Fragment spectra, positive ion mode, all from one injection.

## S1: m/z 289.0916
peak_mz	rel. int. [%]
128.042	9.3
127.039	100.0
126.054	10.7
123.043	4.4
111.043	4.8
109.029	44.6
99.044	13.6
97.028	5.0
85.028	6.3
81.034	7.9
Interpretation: The ion is C12H17O8+. RT 0.3 min.
Assigned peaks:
81.034 C5H5O+
85.028 C4H5O2+
97.028 C5H5O2+
99.044 C5H7O2+
109.029 C6H5O2+
127.039 C6H7O3+

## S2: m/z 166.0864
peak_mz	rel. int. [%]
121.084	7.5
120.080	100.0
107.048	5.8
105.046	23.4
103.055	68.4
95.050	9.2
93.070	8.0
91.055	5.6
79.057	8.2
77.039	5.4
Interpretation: [M+H]+ of Phenylalanine (C9H11NO2); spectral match. NC(Cc1ccccc1)C(=O)O. RT 0.5 min.
Assigned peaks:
91.055 C7H7+ benzyl/tropylium
93.070 C7H9+ (*Cc1ccccc1)
95.050 C6H7O+ (loss of C3H5NO)
103.055 C8H7+ (loss of CH5NO2)

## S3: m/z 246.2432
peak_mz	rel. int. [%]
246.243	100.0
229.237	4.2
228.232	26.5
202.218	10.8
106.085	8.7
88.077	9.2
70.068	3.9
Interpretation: The ion is C14H32NO2+. RT 5.1 min.
Assigned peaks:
202.218 C12H28NO+ (loss of C2H4O)
228.232 C14H30NO+ (loss of H2O)
246.243 C14H32NO2+ precursor

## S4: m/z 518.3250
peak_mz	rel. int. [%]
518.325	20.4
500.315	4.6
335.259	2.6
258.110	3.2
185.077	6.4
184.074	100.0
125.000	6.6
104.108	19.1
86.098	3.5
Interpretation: [M+H]+ of LPC 18:3, C26H48NO7P (rule-based lipid annotation). The chain is known only by its carbons and double bonds. RT 6.6 min.
Assigned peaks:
104.108 C5H14NO+
125.000 C2H6O4P+
184.074 C5H15NO4P+
500.315 C26H47NO6P+ (loss of H2O)
518.325 C26H49NO7P+ precursor

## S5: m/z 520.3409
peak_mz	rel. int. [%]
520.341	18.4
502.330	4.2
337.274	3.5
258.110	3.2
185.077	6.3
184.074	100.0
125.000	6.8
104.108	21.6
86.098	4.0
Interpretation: Lipid: LPC 18:2 (C26H50NO7P, [M+H]+). RT 6.9 min.
Assigned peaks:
104.108 C5H14NO+
125.000 C2H6O4P+
184.074 C5H15NO4P+
520.341 C26H51NO7P+ precursor

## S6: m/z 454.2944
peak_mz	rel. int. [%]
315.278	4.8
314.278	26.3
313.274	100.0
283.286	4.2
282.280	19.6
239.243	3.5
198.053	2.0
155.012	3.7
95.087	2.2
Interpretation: Lipid: LPE 16:0 (C21H44NO7P, [M+H]+). RT 7.1 min.
Assigned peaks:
282.280 C18H36NO+
313.274 C19H37O3+

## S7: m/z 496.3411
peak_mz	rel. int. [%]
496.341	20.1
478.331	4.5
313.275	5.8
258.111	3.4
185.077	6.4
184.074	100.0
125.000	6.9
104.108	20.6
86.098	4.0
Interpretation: Level 3: LPC 16:0 | C24H50NO7P | [M+H]+. RT 7.1 min.
Assigned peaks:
86.098 C5H12N+
104.108 C5H14NO+
125.000 C2H6O4P+
184.074 C5H15NO4P+
313.275 C19H37O3+
478.331 C24H49NO6P+ (loss of H2O)
496.341 C24H51NO7P+ precursor

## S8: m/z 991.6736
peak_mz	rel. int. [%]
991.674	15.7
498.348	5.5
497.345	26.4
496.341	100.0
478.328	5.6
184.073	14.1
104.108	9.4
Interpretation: The ion is C48H101N2O14P2+. Class: Glycerophospholipids. RT 7.1 min.
Assigned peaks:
104.108 C5H14NO+
184.073 C9H12O4+•
496.341 C24H51NO7P+
991.674 C48H101N2O14P2+ precursor

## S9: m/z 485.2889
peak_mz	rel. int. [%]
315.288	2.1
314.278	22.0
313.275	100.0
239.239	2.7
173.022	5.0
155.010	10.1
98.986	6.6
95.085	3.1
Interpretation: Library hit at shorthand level: LPG 16:0 | C22H45O9P | [M+H]+. (lysophosphatidylglycerol). RT 7.3 min.
Assigned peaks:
155.010 C3H8O5P+
173.022 C3H10O6P+
239.239 C16H31O+
313.275 C19H37O3+

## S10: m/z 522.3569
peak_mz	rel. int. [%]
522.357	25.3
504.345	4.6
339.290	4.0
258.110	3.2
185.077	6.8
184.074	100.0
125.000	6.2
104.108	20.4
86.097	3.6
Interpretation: Fragments are those of a lysophosphatidylcholine. Mass fits LPC 18:1, C26H52NO7P, as [M+H]+. RT 7.3 min.
Assigned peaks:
104.108 C5H14NO+
125.000 C2H6O4P+
184.074 C5H15NO4P+
522.357 C26H53NO7P+ precursor

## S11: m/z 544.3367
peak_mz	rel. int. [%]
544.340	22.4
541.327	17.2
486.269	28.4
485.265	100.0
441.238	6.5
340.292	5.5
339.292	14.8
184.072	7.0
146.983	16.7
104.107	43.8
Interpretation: C26H52NNaO7P+; most likely C26H52NO7P as [M+Na]+. No structure assigned. RT 7.3 min.
Assigned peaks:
104.107 C5H14NO+
146.983 C2H5NaO4P+
339.292 C21H39O3+
441.238 C21H39NaO6P+
485.265 C23H43NaO7P+ (loss of C3H9N)

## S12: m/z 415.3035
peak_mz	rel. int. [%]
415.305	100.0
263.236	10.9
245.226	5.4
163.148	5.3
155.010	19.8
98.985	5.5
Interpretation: Unassigned. RT 7.6 min.

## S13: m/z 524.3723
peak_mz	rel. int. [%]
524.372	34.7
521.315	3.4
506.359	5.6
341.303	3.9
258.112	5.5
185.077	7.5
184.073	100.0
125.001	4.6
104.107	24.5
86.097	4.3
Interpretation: [M+H]+ of LPC 18:0, C26H54NO7P (rule-based lipid annotation). The spectrum gives chain length, not branching or attachment site. RT 7.7 min.
Assigned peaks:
86.097 C5H12N+
104.107 C5H14NO+
125.001 C2H6O4P+
184.073 C9H12O4+•
258.112 C8H21NO6P+
524.372 C26H55NO7P+ precursor

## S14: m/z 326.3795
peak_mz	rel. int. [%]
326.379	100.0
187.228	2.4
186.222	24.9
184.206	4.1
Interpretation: [M]+ of C22H48N: Didecyl-dimethylammonium, CCCCCCCCCC[N+](C)(C)CCCCCCCCCC, or an isomer much like it. Class: Organonitrogen compounds. RT 8.0 min.
Assigned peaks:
186.222 C12H28N+
326.379 C22H48N+ precursor
Structure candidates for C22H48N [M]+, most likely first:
Didecyl-dimethylammonium, CCCCCCCCCC[N+](C)(C)CCCCCCCCCC 96%
something else 4%

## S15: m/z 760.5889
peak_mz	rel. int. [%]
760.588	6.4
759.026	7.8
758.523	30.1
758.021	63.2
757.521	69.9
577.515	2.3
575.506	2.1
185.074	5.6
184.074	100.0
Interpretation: Fragments are those of a phosphatidylcholine. Mass fits PC 34:1, C42H82NO8P, as [M+H]+. RT 9.9 min.
Assigned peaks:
184.074 C5H15NO4P+
760.588 C42H83NO8P+ precursor

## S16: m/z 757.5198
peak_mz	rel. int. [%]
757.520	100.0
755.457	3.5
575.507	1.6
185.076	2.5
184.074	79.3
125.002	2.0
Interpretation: Not annotated. RT 10.0 min.

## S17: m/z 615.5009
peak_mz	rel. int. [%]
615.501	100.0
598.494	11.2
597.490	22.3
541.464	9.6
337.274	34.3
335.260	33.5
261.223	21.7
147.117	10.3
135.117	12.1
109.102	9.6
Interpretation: Tentative composition C39H67O5+. RT 10.0 min.
Assigned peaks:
109.102 C8H13+
135.117 C10H15+
147.117 C11H15+
261.223 C18H29O+
335.260 C21H35O3+
337.274 C21H37O3+
541.464 C36H61O3+ (loss of C3H6O2)
597.490 C39H65O4+ (loss of H2O)
615.501 C39H67O5+ precursor

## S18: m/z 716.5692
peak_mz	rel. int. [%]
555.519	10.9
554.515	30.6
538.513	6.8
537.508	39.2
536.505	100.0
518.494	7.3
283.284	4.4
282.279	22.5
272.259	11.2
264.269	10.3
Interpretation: C40H78NO9+; most likely C40H77NO9 as [M+H]+. No structure assigned. Class: Sphingolipids. RT 10.2 min.
Assigned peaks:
264.269 C18H34N+
272.259 C16H34NO2+
518.494 C34H64NO2+
536.505 C34H66NO3+
554.515 C34H68NO4+

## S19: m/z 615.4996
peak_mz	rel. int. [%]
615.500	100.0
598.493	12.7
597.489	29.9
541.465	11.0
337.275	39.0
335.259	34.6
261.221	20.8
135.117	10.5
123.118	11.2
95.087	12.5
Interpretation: Tentative composition C39H67O5+. RT 10.5 min.
Assigned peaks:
95.087 C7H11+
123.118 C9H15+
135.117 C10H15+
335.259 C21H35O3+
337.275 C21H37O3+
541.465 C36H61O3+ (loss of C3H6O2)
597.489 C39H65O4+ (loss of H2O)
615.500 C39H67O5+ precursor

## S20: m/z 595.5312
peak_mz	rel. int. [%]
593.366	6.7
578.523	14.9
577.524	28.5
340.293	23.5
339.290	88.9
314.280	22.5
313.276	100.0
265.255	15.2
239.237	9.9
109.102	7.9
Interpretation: Tentative composition C37H71O5+. RT 11.1 min.
Assigned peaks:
109.102 C8H13+
239.237 C16H31O+
313.276 C19H37O3+
339.290 C21H39O3+
577.524 C37H69O4+ (loss of H2O)

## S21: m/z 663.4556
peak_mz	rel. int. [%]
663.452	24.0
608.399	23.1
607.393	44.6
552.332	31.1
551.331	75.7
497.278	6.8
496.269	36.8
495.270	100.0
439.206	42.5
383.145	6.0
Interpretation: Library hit: Tris(2,4-di-tert-butylphenyl)phosphate; C42H63O4P; [M+H]+; CC(C)(C)c1ccc(OP(=O)(Oc2ccc(C(C)(C)C)cc2C(C)(C)C)Oc2ccc(C(C)(C)C)cc2C(C)(C)C)c(C(C)(C)C)c1. RT 11.9 min.
Assigned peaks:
439.206 C26H32O4P+
495.270 C30H40O4P+
551.331 C34H48O4P+
607.393 C38H56O4P+ (loss of C4H8)
663.452 C42H64O4P+ precursor

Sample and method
Source given for the study: food metagenome
Mass spectrometer: maXis
Method: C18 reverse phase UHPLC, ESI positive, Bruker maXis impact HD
Extract: ethanol-water (19:1)
Setting: solid material, frozen
Material: Churros
Food category: food_source_plant
Project: GFOP - Food - Beverage - Data set 1
MassIVE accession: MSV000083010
